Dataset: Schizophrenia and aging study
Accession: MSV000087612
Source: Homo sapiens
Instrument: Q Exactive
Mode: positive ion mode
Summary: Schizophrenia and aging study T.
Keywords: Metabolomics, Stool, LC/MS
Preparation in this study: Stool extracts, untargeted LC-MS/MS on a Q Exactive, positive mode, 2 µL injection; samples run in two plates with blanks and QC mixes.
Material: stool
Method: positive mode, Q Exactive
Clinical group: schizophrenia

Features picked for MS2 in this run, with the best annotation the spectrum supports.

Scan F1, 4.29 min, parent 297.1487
67.0546:2 81.0700:3 95.0855:3 97.0648:2 105.0699:3 107.0491:59[C7H7O+] 108.0526:5 109.1014:2 121.0285:3 121.0650:6[C8H9O+] 122.0683:3 123.0441:5[C7H7O2+] 133.0649:100[C9H9O+] 134.0682:11 147.0805:4 148.0838:2 149.0598:9[C9H9O2+] 150.0635:2 159.0804:7[C11H11O+] 177.0912:4[C11H13O2+] 191.1068:5[C12H15O2+] 297.1480:5[precursor]
Call: The ion is C19H21O3+.
Chance of each structure for C19H20O3 [M+H]+: 0.13 1,7-bis(4-hydroxyphenyl)-6-hepten-3-one, O=C(CCC=Cc1ccc(O)cc1)CCc1ccc(O)cc1; 0.87 other

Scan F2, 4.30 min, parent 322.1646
81.0699:6[C6H9+] 83.0857:5[C6H11+] 91.8874:5 95.0857:6[C7H11+] 97.0650:7[C6H9O+] 109.1011:6[C8H13+] 111.0807:6[C7H11O+] 113.0595:7[C6H9O2+] 121.1011:8[C9H13+] 123.1169:5[C9H15+] 149.0599:18[C9H9O2+] 150.0914:15[C9H12NO+] 166.0945:8 199.1695:9 241.0859:46[C15H13O3+ (loss of C2H11NO2)] 241.0972:8 246.2376:6 275.1752:7 287.1276:92[C17H19O4+ (loss of H2O + NH3)] 288.1307:16 305.1378:100[C17H21O5+ (loss of NH3)] 306.1416:20
Call: Likely formula C17H20O5 ([M+NH4]+, ion C17H24NO5+).

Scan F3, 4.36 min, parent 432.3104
76.0395:100[C2H6NO2+] 81.0700:26[C6H9+] 93.0698:22[C7H9+] 95.0854:29[C7H11+] 105.0700:65[C8H9+] 107.0856:28[C8H11+] 109.1012:21[C8H13+] 121.0649:22[C8H9O+] 121.1011:27[C9H13+] 133.1012:31[C10H13+] 135.1171:35[C10H15+] 147.1169:21[C11H15+] 149.1324:22[C11H17+] 158.0812:42[C7H12NO3+] 161.1324:44[C12H17+] 175.1486:29[C13H19+] 201.1640:52[C15H21+] 215.1794:33[C16H23+] 321.2571:50[C24H33+] 339.2681:47[C24H35O+ (loss of C2H7NO3)] 414.2996:87[C26H40NO3+ (loss of H2O)] 415.3034:26
Call: The ion is C26H42NO4+.

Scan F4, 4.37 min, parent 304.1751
56.0500:11 57.0703:13[C4H9+] 58.0655:13 69.0337:3 71.0858:7[C5H11+] 74.0602:15 81.0700:4 85.1013:6[C6H13+] 86.0601:4 90.9766:15 95.0854:4[C7H11+] 109.1014:3 113.0597:100[C6H9O2+] 114.0631:8 118.0861:3 122.0812:45
Call: The ion is C14H26NO6+.

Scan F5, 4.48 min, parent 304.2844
56.0500:7[C3H6N+] 57.0703:5[C4H9+] 58.0656:7[C3H8N+] 60.0448:2[C2H6NO+] 69.0701:2[C5H9+] 71.0858:5[C5H11+] 74.0602:8[C3H8NO+] 81.0699:2[C6H9+] 83.0856:2[C6H11+] 85.1012:2[C6H13+] 86.0601:3[C4H8NO+] 88.0757:12[C4H10NO+] 90.9767:11 91.8888:2 95.0854:2[C7H11+] 97.1012:2[C7H13+] 118.0863:5[C5H12NO2+] 122.0813:9[C4H12NO3+] 256.2634:39[C16H34NO+ (loss of CH4O2)] 257.2670:7 286.2742:3[C17H36NO2+ (loss of H2O)] 304.2845:100[precursor]
Call: The ion is C17H38NO3+. Class: Organonitrogen compounds.

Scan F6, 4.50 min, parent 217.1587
67.0546:13[C5H7+] 79.0544:12[C6H7+] 80.9479:84 82.9450:29 83.0493:38[C5H7O+] 90.9766:24 91.0543:13[C7H7+] 93.0699:21[C7H9+] 95.0855:16[C7H11+] 105.0700:20[C8H9+] 107.0858:11[C8H11+] 117.0699:13[C9H9+] 119.0857:100[C9H11+ (loss of C6H10O)] 121.1013:78[C9H13+ (loss of C6H8O)] 129.0701:16[C10H9+ (loss of C5H12O)] 131.0857:16[C10H11+ (loss of C5H10O)] 143.0858:12[C11H11+ (loss of C4H10O)] 149.0965:13[C10H13O+ (loss of C5H8)] 157.1012:14[C12H13+ (loss of C3H8O)] 171.1169:16[C13H15+ (loss of C2H6O)] 199.1487:11[C15H19+ (loss of H2O)] 217.1587:53[precursor]
Call: The ion is C15H21O+.

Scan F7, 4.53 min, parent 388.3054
67.0545:47[C5H7+] 79.0544:21[C6H7+] 81.0336:63[C5H5O+] 81.0700:63[C6H9+] 83.0856:23[C6H11+] 91.0541:21[C7H7+] 93.0699:31[C7H9+] 95.0855:49[C7H11+] 105.0700:98[C8H9+] 106.0733:49 107.0856:26[C8H11+] 109.1013:38[C8H13+] 119.0858:23[C9H11+] 121.0649:27[C8H9O+] 121.1014:25[C9H13+] 123.1169:21[C9H15+] 131.0857:31[C10H11+] 133.1013:25[C10H13+] 159.1169:21[C12H15+] 195.1384:100[C12H19O2+] 217.1585:27 235.1694:30
Call: Likely formula C21H38O5 ([M+NH4]+, ion C21H42NO5+).

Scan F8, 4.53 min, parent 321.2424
81.0700:54[C6H9+] 93.0699:21[C7H9+] 95.0855:49[C7H11+] 99.0440:34[C5H7O2+] 107.0856:30[C8H11+] 109.1012:36[C8H13+] 119.0858:29[C9H11+] 121.1014:61[C9H13+] 123.1169:19[C9H15+] 133.1013:22[C10H13+] 135.1170:28[C10H15+] 139.0757:18[C8H11O2+] 149.1326:15[C11H17+] 161.1326:13[C12H17+] 175.1484:20[C13H19+] 189.1639:24[C14H21+] 191.1797:100[C14H23+] 192.1829:20 199.1696:14[C12H23O2+] 229.1944:28[C17H25+ (loss of C3H8O3)] 285.2215:23[C20H29O+ (loss of 2 H2O)] 303.2315:68[C20H31O2+ (loss of H2O)]
Call: Likely formula C20H32O3 ([M+H]+, ion C20H33O3+).

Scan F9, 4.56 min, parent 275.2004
81.0699:36[C6H9+] 93.0698:53[C7H9+] 95.0854:49[C7H11+] 107.0856:47[C8H11+] 109.1013:30[C8H13+] 111.0806:25[C7H11O+] 119.0856:60[C9H11+] 121.1014:55[C9H13+] 123.1170:23[C9H15+] 131.0855:42[C10H11+] 133.1013:55[C10H13+] 135.0804:43[C9H11O+] 135.1171:28[C10H15+] 145.1013:49[C11H13+] 157.1010:49[C12H13+] 159.1167:63[C12H15+] 171.1167:24[C13H15+] 173.1326:100[C13H17+] 175.1118:25[C12H15O+] 199.1483:41[C15H19+ (loss of C3H8O2)] 257.1891:33[C18H25O+ (loss of H2O)] 275.2014:37[precursor]
Call: The ion is C18H27O2+.

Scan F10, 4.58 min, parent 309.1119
107.0491:5[C7H7O+] 119.0493:4[C8H7O+] 121.0649:5[C8H9O+] 131.0493:12[C9H7O+] 147.0441:100[C9H7O2+] 148.0475:10 189.0548:5[C11H9O3+] 225.0908:45[C15H13O2+ (loss of C4H4O2)] 226.0941:8 309.1118:13[precursor]
Call: Neutral formula C19H16O4 ([M+H]+); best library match Bisdemethoxycurcumin, SMILES O=C(C=Cc1ccc(O)cc1)CC(=O)C=Cc1ccc(O)cc1. The isomer 5-hydroxy-1,7-bis(4-hydroxyphenyl)hepta-1,4,6-trien-3-one (O=C(C=Cc1ccc(O)cc1)C=C(O)C=Cc1ccc(O)cc1) fits about as well.

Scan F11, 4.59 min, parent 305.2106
55.0546:2[C4H7+] 57.0704:3[C4H9+] 69.0702:5[C5H9+] 73.0650:5 81.0698:3[C6H9+] 83.0856:4[C6H11+] 89.0597:4 90.9766:18 91.8896:2 93.0699:3[C7H9+] 95.0854:7[C7H11+] 97.1013:2 107.0703:3 109.1013:5[C8H13+] 111.1170:3 121.1014:2[C9H13+] 123.1168:6[C9H15+] 149.0962:100[C10H13O+] 150.0996:12 151.0754:5 151.1117:4[C10H15O+] 305.2087:38[precursor]
Call: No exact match. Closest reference: 5'-Carboxy-alpha-chromanol, Cc1c(C)c2c(c(C)c1O)CCC(C)(CCCC(C)C(=O)O)O2 ([M+H]+ 321.2060), shifted by -15.9949 (-O). That gives C19H28O3 ([M+H]+). The scaffold is a hypothesis.

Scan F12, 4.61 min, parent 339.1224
107.0491:5 119.0492:4[C8H7O+ (*C=Cc1ccc(O)cc1)] 121.0649:5[C8H9O+ (*C=Cc1ccc(O)cc1)] 131.0493:16[C9H7O+] 145.0285:19[C9H5O2+] 147.0441:100[C9H7O2+ coumaroyl acylium] 148.0474:10 151.0389:6[C8H7O3+] 151.0753:9[C9H11O2+] 161.0596:6[C10H9O2+ (*CC(=O)C=Cc1ccc(O)cc1)] 175.0754:9[C11H11O2+] 177.0546:76[C10H9O3+ feruloyl acylium] 178.0580:8 189.0547:4[C11H9O3+] 195.0806:5[C14H11O+] 223.0751:24[C15H11O2+] 224.0784:4 245.0806:6[C14H13O4+ (*C=CC(=O)CC(=O)C=Cc1ccc(O)c(OC)c1)] 255.1013:74[C16H15O3+ (loss of C4H4O2)] 256.1046:14 269.1169:4[C17H17O3+ (loss of C3H2O2)] 339.1223:16[precursor]
Call: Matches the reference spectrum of Demethoxycurcumin. Formula C20H18O5, ion [M+H]+, structure COc1cc(C=CC(=O)CC(=O)C=Cc2ccc(O)cc2)ccc1O. No standard was run, so an isomer is possible. Belongs to Phenylpropanoids and polyketides > Diarylheptanoids.

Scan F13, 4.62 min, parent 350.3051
67.0545:4 69.0701:4 74.0602:100[C3H8NO+] 75.0636:3 81.0699:3 83.0855:3 89.0597:3 93.0698:3 95.0854:5[C7H11+] 107.0854:3 109.1012:3 116.0706:3 121.1011:3 139.1120:3 151.0966:3 179.0703:8 201.0547:3 219.1018:4 250.2528:3 287.2039:14 317.1744:46 350.3051:100[precursor]
Call: The ion is C22H40NO2+.

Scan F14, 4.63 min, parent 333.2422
55.0547:20[C4H7+] 67.0545:47[C5H7+] 69.0702:20[C5H9+] 71.0858:100[C5H11+] 81.0336:40[C5H5O+] 81.0700:65[C6H9+] 83.0857:37[C6H11+] 93.0698:31[C7H9+] 95.0855:73[C7H11+] 99.0804:77[C6H11O+] 105.0699:17[C8H9+] 107.0855:20[C8H11+] 109.1012:60[C8H13+] 121.1012:48[C9H13+] 123.1169:36[C9H15+] 128.9536:21 131.0856:20[C10H11+] 133.1014:17[C10H13+] 135.1171:38[C10H15+] 149.0960:33[C10H13O+] 219.1379:26[C14H19O2+] 333.2425:19[precursor]
Call: The ion is C21H33O3+.

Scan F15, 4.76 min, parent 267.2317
55.0547:15[C4H7+] 67.0545:44[C5H7+] 69.0702:19[C5H9+] 71.0494:23[C4H7O+] 79.0543:11[C6H7+] 81.0700:81[C6H9+] 83.0856:25[C6H11+] 85.0648:9[C5H9O+] 93.0698:31[C7H9+] 95.0855:100[C7H11+] 96.0887:9 97.1012:15[C7H13+] 107.0855:26[C8H11+] 109.1012:63[C8H13+] 121.1012:26[C9H13+] 123.1169:22[C9H15+] 133.1014:9[C10H13+] 135.1170:40[C10H15+] 137.0600:10 149.1326:34[C11H17+] 249.2206:11[C17H29O+ (loss of H2O)] 267.2317:26[precursor]
Call: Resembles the [M+H-H2O]+ spectrum of FA 18:2;O (m/z 279.2319); the precursor differs by -C. That gives C17H31O2+. The link is tentative.

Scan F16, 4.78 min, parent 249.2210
67.0545:59[C5H7+] 69.0701:9[C5H9+] 79.0544:20[C6H7+] 81.0700:100[C6H9+] 83.0856:18[C6H11+] 93.0698:35[C7H9+] 95.0855:88[C7H11+] 96.0889:10 105.0699:12[C8H9+] 107.0855:21[C8H11+] 109.1012:57[C8H13+] 119.0857:10[C9H11+] 121.1013:43[C9H13+] 123.1169:12[C9H15+] 135.1170:42[C10H15+] 136.1203:9 137.0600:17 147.1169:10[C11H15+] 149.1325:31[C11H17+] 175.1485:9[C13H19+ (loss of C4H10O)] 231.2105:16[C17H27+ (loss of H2O)] 249.2213:48[precursor]
Call: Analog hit: FA 16:1 | [M+H-H2O]+ | delta +12.0000 | +C. Ion formula C17H29O+. The link is tentative.

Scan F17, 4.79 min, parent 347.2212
80.9480:12 81.0699:16[C6H9+] 93.0698:15[C7H9+] 95.0855:14[C7H11+] 107.0855:14[C8H11+] 121.1014:14[C9H13+] 135.1170:11[C10H15+] 149.0963:14[C10H13O+] 165.0910:100[C10H13O2+] 177.0913:11[C11H13O2+] 177.1276:11[C12H17O+] 191.1068:13[C12H15O2+] 199.1119:11[C14H15O+] 203.1069:48[C13H15O2+] 204.1104:10 205.1221:17[C13H17O2+] 217.1222:13[C14H17O2+] 249.1847:49[C16H25O2+ (loss of C5H6O2)] 295.2265:27 311.2007:12[C21H27O2+ (loss of 2 H2O)] 329.2107:27[C21H29O3+ (loss of H2O)] 347.2212:12[precursor]
Call: The ion is C21H31O4+.

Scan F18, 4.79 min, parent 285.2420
55.0547:13[C4H7+] 57.0703:10[C4H9+] 67.0545:74[C5H7+] 69.0702:16[C5H9+] 71.0494:12[C4H7O+] 79.0543:28[C6H7+] 80.9480:14 81.0700:88[C6H9+] 83.0855:19[C6H11+] 85.0648:10[C5H9O+] 91.0542:10[C7H7+] 93.0698:47[C7H9+] 95.0855:100[C7H11+] 107.0855:43[C8H11+] 109.1012:59[C8H13+] 119.0856:10[C9H11+] 121.1013:39[C9H13+] 123.1169:17[C9H15+] 133.1015:11[C10H13+] 135.1169:30[C10H15+] 147.1171:9[C11H15+] 149.1326:18[C11H17+]
Call: The ion is C17H33O3+.

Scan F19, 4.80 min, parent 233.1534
67.0546:28[C5H7+] 79.0543:42[C6H7+] 81.0336:90[C5H5O+] 81.0700:26[C6H9+] 83.0492:36[C5H7O+] 91.0541:25[C7H7+] 93.0698:32[C7H9+] 95.0491:17[C6H7O+] 95.0855:20[C7H11+] 96.9219:15 97.0648:15[C6H9O+] 105.0697:35[C8H9+] 107.0491:31[C7H7O+] 107.0856:13[C8H11+] 117.0698:17[C9H9+] 119.0858:39[C9H11+] 121.0648:40[C8H9O+] 131.0857:21[C10H11+] 133.1014:13[C10H13+] 135.0808:50[C9H11O+ (loss of C6H10O)] 147.0804:12[C10H11O+ (loss of C5H10O)] 233.1536:100[precursor]
Call: The ion is C15H21O2+.

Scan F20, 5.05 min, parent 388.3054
67.0546:23[C5H7+] 81.0699:49[C6H9+] 93.0699:32[C7H9+] 95.0854:48[C7H11+] 105.0700:21[C8H9+] 107.0856:33[C8H11+] 109.1013:33[C8H13+] 121.1013:33[C9H13+] 123.1170:16[C9H15+] 135.1170:38[C10H15+] 137.1326:14[C10H17+] 145.1013:15[C11H13+] 149.1324:28[C11H17+] 159.1166:20[C12H15+] 161.1325:17[C12H17+] 163.1480:32[C12H19+] 173.1327:21[C13H17+] 187.1484:14[C14H19+] 243.2104:56[C18H27+] 261.2209:100[C18H29O+] 262.2245:17 353.2682:14[C21H37O4+ (loss of H2O + NH3)]
Call: The ion is C21H42NO5+.

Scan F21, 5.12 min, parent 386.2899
67.0545:40 79.0543:41[C6H7+] 81.0700:78[C6H9+] 93.0699:66[C7H9+] 95.0854:72[C7H11+] 105.0699:50[C8H9+] 107.0855:55[C8H11+] 109.1012:42[C8H13+] 119.0856:50[C9H11+] 121.1013:68[C9H13+] 133.1013:63[C10H13+] 135.1170:79[C10H15+] 145.1012:42[C11H13+] 147.1169:56[C11H15+] 149.1325:65[C11H17+] 159.1166:39[C12H15+] 161.1322:55[C12H17+] 173.1327:33[C13H17+] 187.1482:33 243.2105:46[C18H27+] 259.2053:58[C18H27O+] 261.2210:100[C18H29O+]
Call: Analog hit: MG 18:3 | [M+NH4]+ | delta +15.9949 | +O. So [M+NH4]+ of C21H36O5. The link is tentative.

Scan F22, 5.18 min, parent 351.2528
67.0545:39[C5H7+] 71.0858:89[C5H11+] 74.0602:49 79.0544:36[C6H7+] 80.9479:36 81.0700:100[C6H9+] 90.9765:48 93.0699:63[C7H9+] 95.0855:70[C7H11+] 99.0804:48[C6H11O+] 105.0699:31[C8H9+] 107.0856:48[C8H11+] 109.1013:37[C8H13+] 121.1014:62[C9H13+] 135.1170:67[C10H15+] 147.1173:30[C11H15+] 149.1323:43[C11H17+] 161.1326:30[C12H17+] 179.1432:72[C12H19O+] 261.2214:73[C18H29O+ (loss of C3H6O3)] 277.2158:49[C18H29O2+ (loss of C3H6O2)] 351.2527:38[precursor]
Call: The ion is C21H35O4+.

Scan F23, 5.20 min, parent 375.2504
55.0547:1[C4H7+] 67.0544:1[C5H7+] 81.0700:2[C6H9+] 90.9766:3 91.8890:1 93.0697:1[C7H9+] 95.0854:3[C7H11+] 101.0599:1[C5H9O2+] 107.0854:1[C8H11+] 109.1012:1[C8H13+] 111.1171:1[C8H15+] 121.1011:1[C9H13+] 135.1169:1[C10H15+] 149.8496:1 238.0929:1 288.0387:1 315.2292:11[C19H32NaO2+ (loss of C2H4O2)] 316.2338:1 322.7819:1 357.2406:1[C21H34NaO3+ (loss of H2O)] 369.4240:1 375.2503:100[precursor]
Call: Likely formula C21H36O4 ([M+Na]+, ion C21H36NaO4+).

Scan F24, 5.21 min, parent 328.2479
67.0546:18[C5H7+] 69.0701:10[C5H9+] 74.0603:100 79.0544:7[C6H7+] 81.0700:16[C6H9+] 83.0858:8[C6H11+] 90.9767:16 93.0698:12[C7H9+] 95.0855:25[C7H11+] 98.9841:15 105.0700:9[C8H9+] 109.1013:11[C8H13+] 121.1013:15[C9H13+] 123.1169:9[C9H15+] 174.8058:7 187.8441:7 205.1600:7 277.2169:10 293.2110:23[C18H29O3+ (loss of H2O + NH3)] 294.2136:7 295.2263:14 310.3111:10
Call: The ion is C18H34NO4+.

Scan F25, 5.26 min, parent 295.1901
67.0545:15[C5H7+] 69.0702:9[C5H9+] 81.0700:31[C6H9+] 83.0856:8[C6H11+] 90.9766:27 95.0855:35[C7H11+] 109.1012:24[C8H13+] 111.0441:13[C6H7O2+] 121.1012:11[C9H13+] 123.1169:11[C9H15+] 135.1170:10[C10H15+] 137.0599:100[C8H9O2+] 138.0633:9 147.1169:10[C11H15+] 158.9639:10 203.1797:8[C15H23+ (loss of C2H4O4)] 231.1741:13[C16H23O+ (loss of CH2O2 + H2O)] 249.1847:12[C16H25O2+ (loss of CH2O2)] 277.1796:36[C17H25O3+ (loss of H2O)] 278.1831:8 279.2316:30 295.1899:11[precursor]
Call: The ion is C17H27O4+.
